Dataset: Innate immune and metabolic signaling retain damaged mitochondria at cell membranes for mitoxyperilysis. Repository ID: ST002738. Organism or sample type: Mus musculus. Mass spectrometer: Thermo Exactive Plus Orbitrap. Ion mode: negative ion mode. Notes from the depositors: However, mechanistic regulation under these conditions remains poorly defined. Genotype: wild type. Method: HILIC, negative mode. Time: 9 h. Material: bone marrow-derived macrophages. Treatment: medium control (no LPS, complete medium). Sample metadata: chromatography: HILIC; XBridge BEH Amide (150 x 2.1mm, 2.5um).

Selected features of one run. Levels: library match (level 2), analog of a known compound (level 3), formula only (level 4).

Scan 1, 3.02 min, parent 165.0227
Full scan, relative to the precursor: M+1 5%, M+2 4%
strong (>30%): 96.9601 [HO4S- loss of C5H8] 165.0229 [precursor]
medium (5-30%): 121.0298
weak (<5%): 61.9670 67.0652 78.1071 121.8372
Annotation?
Ion formula C5H9O4S-; adduct and structure open. Class: Organic sulfuric acids and derivatives.
Candidates for C5H10O4S [M-H]-, with the chance of each: [(3-methylbut-2-en-1-yl)oxy]sulfonic acid, CC(C)=CCOS(=O)(=O)O (0.17); other (0.83)

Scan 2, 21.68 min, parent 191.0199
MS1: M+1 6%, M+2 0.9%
strong (>30%): 85.0293 [C4H5O2- loss of C2H2O5] 87.0086 [C3H3O3- loss of C3H4O4] 111.0088 [C5H3O3- loss of CH4O4]
medium (5-30%): 129.0194 [C5H5O4- loss of CH2O3] 191.0199 [precursor]
weak (<5%): 57.0340 [C3H5O- loss of C3H2O6] 154.9987 173.0093 [C6H5O6- loss of H2O]
Best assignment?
C6H8O7, seen as [M-H]-. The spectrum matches Citric acid, O=C(O)CC(O)(CC(=O)O)C(=O)O (MSI level 2). Class: Carboxylic acids and derivatives.
